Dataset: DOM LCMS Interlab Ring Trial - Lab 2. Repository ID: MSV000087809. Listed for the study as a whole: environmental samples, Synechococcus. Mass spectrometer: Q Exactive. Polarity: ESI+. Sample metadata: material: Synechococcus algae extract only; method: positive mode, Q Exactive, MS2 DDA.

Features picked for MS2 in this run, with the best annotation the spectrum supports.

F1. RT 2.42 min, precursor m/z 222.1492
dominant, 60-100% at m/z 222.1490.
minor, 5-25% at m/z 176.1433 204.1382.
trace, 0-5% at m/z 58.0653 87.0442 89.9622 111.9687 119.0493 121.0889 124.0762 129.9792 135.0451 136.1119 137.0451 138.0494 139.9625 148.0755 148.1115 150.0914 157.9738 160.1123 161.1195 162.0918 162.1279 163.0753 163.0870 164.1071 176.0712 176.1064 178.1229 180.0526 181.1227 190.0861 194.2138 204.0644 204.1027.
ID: Ion formula C13H20NO2+; adduct and structure open.
Peaks: 58.0653: C3H8N+; 87.0442: C4H7O2+; 119.0493: C8H7O+; 136.1119: C9H14N+ (loss of C4H6O2); 150.0914: C9H12NO+ (loss of C4H8O); 162.0918: C10H12NO+ (loss of C3H8O); 162.1279: C11H16N+ (loss of C2H4O2); 163.0753: C10H11O2+ (loss of C3H9N); 164.1071: C10H14NO+ (loss of C3H6O); 176.1064: C11H14NO+ (loss of C2H6O); 176.1433: C12H18N+ (loss of CH2O2); 178.1229: C11H16NO+ (loss of C2H4O); 204.1382: C13H18NO+ (loss of H2O); 222.1490: precursor

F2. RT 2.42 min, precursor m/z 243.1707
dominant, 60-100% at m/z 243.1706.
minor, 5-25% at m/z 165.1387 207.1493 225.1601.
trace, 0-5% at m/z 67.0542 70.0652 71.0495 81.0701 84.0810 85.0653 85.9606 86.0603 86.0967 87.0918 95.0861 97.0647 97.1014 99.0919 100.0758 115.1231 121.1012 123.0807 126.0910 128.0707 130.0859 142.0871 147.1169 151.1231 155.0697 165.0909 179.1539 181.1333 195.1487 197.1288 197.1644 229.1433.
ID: Likely formula C12H22N2O3 ([M+H]+, ion C12H23N2O3+).
Peaks: 67.0542: C5H7+; 70.0652: C4H8N+; 71.0495: C4H7O+; 81.0701: C6H9+; 84.0810: C5H10N+; 85.0653: C5H9O+; 86.0603: C4H8NO+; 86.0967: C5H12N+; 87.0918: C4H11N2+; 95.0861: C7H11+; 97.0647: C6H9O+; 97.1014: C7H13+; 99.0919: C5H11N2+; 100.0758: C5H10NO+; 115.1231: C6H15N2+; 126.0910: C7H12NO+; 128.0707: C6H10NO2+; 130.0859: C6H12NO2+; 142.0871: C7H12NO2+; 147.1169: C11H15+ (loss of CH8N2O3); 151.1231: C9H15N2+ (loss of C3H8O3); 155.0697: C8H11O3+ (loss of C4H12N2); 165.0909: C10H13O2+ (loss of C2H10N2O); 165.1387: C10H17N2+ (loss of C2H6O3); 179.1539: C11H19N2+ (loss of CH2O2 + H2O); 181.1333: C10H17N2O+ (loss of C2H6O2); 195.1487: C11H19N2O+ (loss of CH4O2); 197.1288: C10H17N2O2+ (loss of C2H6O); 197.1644: C11H21N2O+ (loss of CH2O2); 207.1493: C12H19N2O+ (loss of 2 H2O); 225.1601: C12H21N2O2+ (loss of H2O); 243.1706: precursor

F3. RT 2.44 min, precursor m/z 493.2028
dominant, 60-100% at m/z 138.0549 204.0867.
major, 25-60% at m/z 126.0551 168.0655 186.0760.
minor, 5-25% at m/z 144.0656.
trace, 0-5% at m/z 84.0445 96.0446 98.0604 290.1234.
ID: Likely formula C20H32N2O12 ([M+H]+, ion C20H33N2O12+). Class: Organooxygen compounds.
Peaks: 98.0604: C5H8NO+; 126.0551: C6H8NO2+; 138.0549: C7H8NO2+; 144.0656: C6H10NO3+; 168.0655: C8H10NO3+; 186.0760: C8H12NO4+; 204.0867: C8H14NO5+

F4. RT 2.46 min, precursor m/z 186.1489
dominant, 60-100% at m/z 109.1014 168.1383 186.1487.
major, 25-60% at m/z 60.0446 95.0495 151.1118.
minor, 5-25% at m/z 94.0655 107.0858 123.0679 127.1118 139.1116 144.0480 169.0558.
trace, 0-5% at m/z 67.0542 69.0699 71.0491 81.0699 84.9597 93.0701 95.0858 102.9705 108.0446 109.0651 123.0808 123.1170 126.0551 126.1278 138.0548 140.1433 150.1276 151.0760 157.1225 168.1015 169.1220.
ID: Ion formula C10H20NO2+; adduct and structure open.
Peaks: 60.0446: C2H6NO+; 67.0542: C5H7+; 94.0655: C6H8N+ (loss of C4H12O2); 95.0495: C6H7O+ (loss of C4H13NO); 107.0858: C8H11+ (loss of C2H9NO2); 109.1014: C8H13+ (loss of C2H7NO2); 126.1278: C8H16N+ (loss of C2H4O2); 127.1118: C8H15O+ (loss of C2H5NO); 139.1116: C9H15O+ (loss of CH5NO); 151.1118: C10H15O+ (loss of H2O + NH3); 168.1383: C10H18NO+ (loss of H2O); 169.1220: C10H17O2+ (loss of NH3); 186.1487: precursor

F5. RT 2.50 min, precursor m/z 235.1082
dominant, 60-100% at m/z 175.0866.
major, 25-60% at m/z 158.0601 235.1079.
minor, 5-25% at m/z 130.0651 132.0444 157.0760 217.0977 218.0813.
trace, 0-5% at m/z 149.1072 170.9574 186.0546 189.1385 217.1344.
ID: Likely formula C12H14N2O3 ([M+H]+, ion C12H15N2O3+).
Peaks: 130.0651: C9H8N+; 132.0444: C8H6NO+; 157.0760: C10H9N2+ (loss of C2H6O3); 158.0601: C10H8NO+ (loss of C2H7NO2); 175.0866: C10H11N2O+ (loss of C2H4O2); 217.0977: C12H13N2O2+ (loss of H2O); 218.0813: C12H12NO3+ (loss of NH3); 235.1079: precursor
Candidates for C12H14N2O3 [M+H]+, with the chance of each: COC(=O)C(N)CC1C(=O)Nc2ccccc21 (in silico): 0.15; COC(=O)CC1c2ccccc2NC(=O)C1N: 0.05; COC(=O)C1CC2c3ccccc3NOC2N1: 0.05; COC(=O)C1CC2(O)c3ccccc3NC2N1: 0.05; none of these: 0.70

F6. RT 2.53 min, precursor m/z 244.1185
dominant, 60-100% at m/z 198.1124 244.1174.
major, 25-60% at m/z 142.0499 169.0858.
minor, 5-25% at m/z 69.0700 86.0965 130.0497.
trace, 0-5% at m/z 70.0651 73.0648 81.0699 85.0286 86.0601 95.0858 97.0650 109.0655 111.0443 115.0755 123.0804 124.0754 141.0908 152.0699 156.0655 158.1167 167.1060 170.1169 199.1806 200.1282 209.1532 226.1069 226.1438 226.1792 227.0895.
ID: Ion formula C11H18NO5+; adduct and structure open.
Peaks: 69.0700: C5H9+; 73.0648: C4H9O+; 85.0286: C4H5O2+; 86.0965: C5H12N+; 97.0650: C6H9O+; 130.0497: C5H8NO3+; 142.0499: C6H8NO3+; 169.0858: C9H13O3+ (loss of C2H5NO2); 198.1124: C10H16NO3+ (loss of CH2O2); 244.1174: precursor

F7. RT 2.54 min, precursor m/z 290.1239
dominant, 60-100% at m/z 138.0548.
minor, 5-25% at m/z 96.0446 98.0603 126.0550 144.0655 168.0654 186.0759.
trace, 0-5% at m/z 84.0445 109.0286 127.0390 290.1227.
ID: Ion formula C12H20NO7+; adduct and structure open. Class: Organooxygen compounds.
Peaks: 84.0445: C4H6NO+; 96.0446: C5H6NO+; 98.0603: C5H8NO+; 126.0550: C6H8NO2+; 138.0548: C7H8NO2+; 144.0655: C6H10NO3+; 168.0654: C8H10NO3+; 186.0759: C8H12NO4+; 290.1227: precursor

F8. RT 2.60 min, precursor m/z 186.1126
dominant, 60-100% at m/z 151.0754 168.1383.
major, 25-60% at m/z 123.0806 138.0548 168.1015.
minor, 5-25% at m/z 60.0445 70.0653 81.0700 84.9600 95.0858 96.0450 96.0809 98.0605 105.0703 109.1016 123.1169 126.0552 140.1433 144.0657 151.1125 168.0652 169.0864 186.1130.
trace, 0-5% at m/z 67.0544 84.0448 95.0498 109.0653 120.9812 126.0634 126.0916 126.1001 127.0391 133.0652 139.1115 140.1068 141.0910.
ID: Ion formula C9H16NO3+; adduct and structure open.
Peaks: 60.0445: C2H6NO+; 70.0653: C4H8N+; 81.0700: C6H9+; 95.0498: C6H7O+ (loss of C3H9NO2); 95.0858: C7H11+ (loss of C2H5NO3); 96.0450: C5H6NO+ (loss of C4H10O2); 96.0809: C6H10N+ (loss of C3H6O3); 98.0605: C5H8NO+ (loss of C4H8O2); 105.0703: C8H9+ (loss of CH7NO3); 109.1016: C8H13+ (loss of CH3NO3); 126.0552: C6H8NO2+ (loss of C3H8O); 126.0916: C7H12NO+ (loss of C2H4O2); 138.0548: C7H8NO2+ (loss of C2H8O); 144.0657: C6H10NO3+ (loss of C3H6); 151.0754: C9H11O2+ (loss of H2O + NH3); 168.1015: C9H14NO2+ (loss of H2O); 169.0864: C9H13O3+ (loss of NH3); 186.1130: precursor

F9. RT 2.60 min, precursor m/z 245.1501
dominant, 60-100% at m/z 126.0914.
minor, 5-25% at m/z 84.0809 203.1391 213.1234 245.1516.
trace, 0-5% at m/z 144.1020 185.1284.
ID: Likely formula C11H20N2O4 ([M+H]+, ion C11H21N2O4+). Class: Carboxylic acids and derivatives.
Peaks: 84.0809: C5H10N+; 126.0914: C7H12NO+; 144.1020: C7H14NO2+; 203.1391: C9H19N2O3+ (loss of C2H2O); 213.1234: C10H17N2O3+ (loss of CH4O); 245.1516: precursor
Candidates for C11H20N2O4 [M+H]+, with the chance of each: methyl (2S)-2,6-diacetamidohexanoate, COC(=O)C(CCCCNC(C)=O)NC(C)=O (in silico): 0.15; none of these: 0.85

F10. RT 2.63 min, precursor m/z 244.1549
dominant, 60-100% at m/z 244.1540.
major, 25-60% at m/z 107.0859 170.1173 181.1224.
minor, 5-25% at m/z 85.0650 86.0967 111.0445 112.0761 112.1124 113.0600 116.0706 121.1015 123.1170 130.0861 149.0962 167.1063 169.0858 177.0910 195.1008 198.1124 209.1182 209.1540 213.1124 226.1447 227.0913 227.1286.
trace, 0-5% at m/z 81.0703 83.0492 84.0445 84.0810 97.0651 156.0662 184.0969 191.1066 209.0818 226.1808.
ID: Ion formula C12H22NO4+; adduct and structure open.
Peaks: 81.0703: C6H9+; 83.0492: C5H7O+; 84.0445: C4H6NO+; 84.0810: C5H10N+; 85.0650: C5H9O+; 86.0967: C5H12N+; 97.0651: C6H9O+; 107.0859: C8H11+; 111.0445: C6H7O2+; 112.0761: C6H10NO+; 112.1124: C7H14N+; 113.0600: C6H9O2+; 116.0706: C5H10NO2+; 123.1170: C9H15+; 130.0861: C6H12NO2+; 149.0962: C10H13O+ (loss of C2H9NO3); 156.0662: C7H10NO3+ (loss of C5H12O); 167.1063: C10H15O2+ (loss of C2H7NO2); 169.0858: C9H13O3+ (loss of C3H9NO); 170.1173: C9H16NO2+ (loss of C3H6O2); 177.0910: C11H13O2+ (loss of CH9NO2); 181.1224: C11H17O2+ (loss of CH5NO2); 184.0969: C9H14NO3+ (loss of C3H8O); 191.1066: C12H15O2+ (loss of 2 H2O + NH3); 195.1008: C11H15O3+ (loss of CH7NO); 198.1124: C10H16NO3+ (loss of C2H6O); 209.1182: C12H17O3+ (loss of H2O + NH3); 213.1124: C11H17O4+ (loss of CH5N); 226.1447: C12H20NO3+ (loss of H2O); 227.1286: C12H19O4+ (loss of NH3); 244.1540: precursor

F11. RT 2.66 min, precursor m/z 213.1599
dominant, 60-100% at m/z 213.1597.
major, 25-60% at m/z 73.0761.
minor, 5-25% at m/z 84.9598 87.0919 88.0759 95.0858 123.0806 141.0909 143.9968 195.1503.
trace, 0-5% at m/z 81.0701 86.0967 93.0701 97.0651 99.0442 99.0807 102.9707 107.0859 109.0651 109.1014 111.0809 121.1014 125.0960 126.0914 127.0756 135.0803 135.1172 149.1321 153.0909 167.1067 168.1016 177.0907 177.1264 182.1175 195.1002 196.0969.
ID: Ion formula C11H21N2O2+; adduct and structure open.
Peaks: 73.0761: C3H9N2+; 81.0701: C6H9+; 86.0967: C5H12N+; 87.0919: C4H11N2+; 88.0759: C4H10NO+; 93.0701: C7H9+; 95.0858: C7H11+; 97.0651: C6H9O+; 99.0442: C5H7O2+; 99.0807: C6H11O+; 107.0859: C8H11+; 109.0651: C7H9O+; 111.0809: C7H11O+; 126.0914: C7H12NO+ (loss of C4H9NO); 127.0756: C7H11O2+ (loss of C4H10N2); 135.0803: C9H11O+ (loss of C2H10N2O); 141.0909: C8H13O2+ (loss of C3H8N2); 153.0909: C9H13O2+ (loss of C2H8N2); 167.1067: C10H15O2+ (loss of CH6N2); 168.1016: C9H14NO2+ (loss of C2H7N); 182.1175: C10H16NO2+ (loss of CH5N); 195.1503: C11H19N2O+ (loss of H2O); 213.1597: precursor

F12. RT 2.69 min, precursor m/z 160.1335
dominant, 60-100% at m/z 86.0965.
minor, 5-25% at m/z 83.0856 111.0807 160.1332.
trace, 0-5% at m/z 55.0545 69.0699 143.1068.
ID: Ion formula C8H18NO2+; adduct and structure open.
Peaks: 69.0699: C5H9+ (loss of C3H9NO2); 83.0856: C6H11+ (loss of C2H7NO2); 86.0965: C5H12N+ (loss of C3H6O2); 111.0807: C7H11O+ (loss of CH7NO); 160.1332: precursor

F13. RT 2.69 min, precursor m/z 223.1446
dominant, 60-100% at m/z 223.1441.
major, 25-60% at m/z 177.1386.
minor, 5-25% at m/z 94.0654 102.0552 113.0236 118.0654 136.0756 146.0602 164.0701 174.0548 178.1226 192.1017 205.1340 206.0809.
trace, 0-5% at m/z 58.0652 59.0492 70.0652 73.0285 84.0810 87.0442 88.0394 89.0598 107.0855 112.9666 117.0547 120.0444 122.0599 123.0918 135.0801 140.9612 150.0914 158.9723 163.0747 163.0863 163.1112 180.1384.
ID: Ion formula C12H19N2O2+; adduct and structure open.
Peaks: 58.0652: C3H8N+; 59.0492: C3H7O+; 70.0652: C4H8N+; 73.0285: C3H5O2+; 87.0442: C4H7O2+; 88.0394: C3H6NO2+; 94.0654: C6H8N+; 102.0552: C4H8NO2+; 118.0654: C8H8N+; 120.0444: C7H6NO+; 136.0756: C8H10NO+ (loss of C4H9NO); 146.0602: C9H8NO+ (loss of C3H11NO); 150.0914: C9H12NO+ (loss of C3H7NO); 163.0747: C10H11O2+ (loss of C2H8N2); 163.1112: C11H15O+ (loss of CH4N2O); 164.0701: C9H10NO2+ (loss of C3H9N); 177.1386: C11H17N2+ (loss of CH2O2); 178.1226: C11H16NO+ (loss of CH3NO); 180.1384: C11H18NO+ (loss of HNCO); 192.1017: C11H14NO2+ (loss of CH5N); 205.1340: C12H17N2O+ (loss of H2O); 223.1441: precursor

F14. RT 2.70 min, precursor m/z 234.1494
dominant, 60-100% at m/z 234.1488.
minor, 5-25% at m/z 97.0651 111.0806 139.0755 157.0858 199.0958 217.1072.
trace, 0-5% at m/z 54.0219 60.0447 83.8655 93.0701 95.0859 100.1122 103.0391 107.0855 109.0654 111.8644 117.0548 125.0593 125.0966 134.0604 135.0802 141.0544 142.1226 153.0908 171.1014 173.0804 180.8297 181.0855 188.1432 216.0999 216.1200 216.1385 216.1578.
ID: Ion formula C14H20NO2+; adduct and structure open.
Peaks: 60.0447: C2H6NO+; 93.0701: C7H9+; 95.0859: C7H11+; 97.0651: C6H9O+; 100.1122: C6H14N+; 107.0855: C8H11+; 109.0654: C7H9O+; 111.0806: C7H11O+; 125.0593: C7H9O2+; 134.0604: C8H8NO+; 135.0802: C9H11O+ (loss of C5H9NO); 139.0755: C8H11O2+ (loss of C6H9N); 142.1226: C8H16NO+ (loss of C6H4O); 153.0908: C9H13O2+ (loss of C5H7N); 188.1432: C13H18N+ (loss of CH2O2); 216.1385: C14H18NO+ (loss of H2O); 234.1488: precursor

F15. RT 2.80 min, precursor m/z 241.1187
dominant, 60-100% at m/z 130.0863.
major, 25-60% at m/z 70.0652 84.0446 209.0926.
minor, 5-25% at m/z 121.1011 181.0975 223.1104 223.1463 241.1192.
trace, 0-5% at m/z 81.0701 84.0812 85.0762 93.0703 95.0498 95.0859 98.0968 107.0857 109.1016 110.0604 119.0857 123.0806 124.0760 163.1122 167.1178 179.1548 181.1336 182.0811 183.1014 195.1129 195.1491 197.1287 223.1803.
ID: Ion formula C11H17N2O4+; adduct and structure open. Class: Carboxylic acids and derivatives.
Peaks: 70.0652: C4H8N+; 84.0446: C4H6NO+; 124.0760: C7H10NO+; 130.0863: C6H12NO2+; 181.0975: C9H13N2O2+ (loss of C2H4O2); 209.0926: C10H13N2O3+ (loss of CH4O); 241.1192: precursor
Candidates for C11H16N2O4 [M+H]+, with the chance of each: COC(=O)C1CCCN1C(=O)C1CCC(=O)N1 (in silico): 0.13; none of these: 0.87

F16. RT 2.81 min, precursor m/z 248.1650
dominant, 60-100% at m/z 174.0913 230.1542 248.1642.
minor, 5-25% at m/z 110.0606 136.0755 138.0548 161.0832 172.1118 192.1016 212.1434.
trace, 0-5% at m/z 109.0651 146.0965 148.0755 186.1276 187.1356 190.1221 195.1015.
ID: Likely formula C15H21NO2 ([M+H]+, ion C15H22NO2+).
Peaks: 110.0606: C6H8NO+; 136.0755: C8H10NO+; 138.0548: C7H8NO2+; 146.0965: C10H12N+; 172.1118: C12H14N+ (loss of C3H8O2); 174.0913: C11H12NO+ (loss of C4H10O); 190.1221: C12H16NO+ (loss of C3H6O); 192.1016: C11H14NO2+ (loss of C4H8); 212.1434: C15H18N+ (loss of 2 H2O); 230.1542: C15H20NO+ (loss of H2O); 248.1642: precursor
Candidates for C15H21NO2 [M+H]+, with the chance of each: Cc1cccc(C(=O)C2CC(C)(C)OC2(C)C)n1: 0.05; Cc1ccnc(C(=O)C2CC(C)(C)OC2(C)C)c1: 0.05; none of these: 0.90

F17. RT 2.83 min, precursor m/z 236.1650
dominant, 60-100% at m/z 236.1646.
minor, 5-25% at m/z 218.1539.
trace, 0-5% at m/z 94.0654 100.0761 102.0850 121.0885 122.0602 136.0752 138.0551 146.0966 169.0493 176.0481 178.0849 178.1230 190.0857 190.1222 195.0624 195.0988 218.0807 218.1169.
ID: Ion formula C14H22NO2+; adduct and structure open.
Peaks: 94.0654: C6H8N+; 100.0761: C5H10NO+; 122.0602: C7H8NO+; 136.0752: C8H10NO+; 138.0551: C7H8NO2+ (loss of C7H14); 146.0966: C10H12N+ (loss of C4H10O2); 178.1230: C11H16NO+ (loss of C3H6O); 190.1222: C12H16NO+ (loss of C2H6O); 218.1539: C14H20NO+ (loss of H2O); 236.1646: precursor

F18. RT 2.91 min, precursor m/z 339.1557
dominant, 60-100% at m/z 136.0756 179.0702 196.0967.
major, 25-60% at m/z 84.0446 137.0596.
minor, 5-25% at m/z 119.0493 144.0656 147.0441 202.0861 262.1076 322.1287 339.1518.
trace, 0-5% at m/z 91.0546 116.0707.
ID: Ion formula C16H23N2O6+; adduct and structure open. Class: Carboxylic acids and derivatives.
Peaks: 84.0446: C4H6NO+; 116.0707: C5H10NO2+; 119.0493: C8H7O+; 136.0756: C8H10NO+; 137.0596: C8H9O2+; 144.0656: C6H10NO3+; 147.0441: C9H7O2+; 179.0702: C10H11O3+; 196.0967: C10H14NO3+; 202.0861: C12H12NO2+; 262.1076: C14H16NO4+ (loss of C2H7NO2); 322.1287: C16H20NO6+ (loss of NH3); 339.1518: precursor
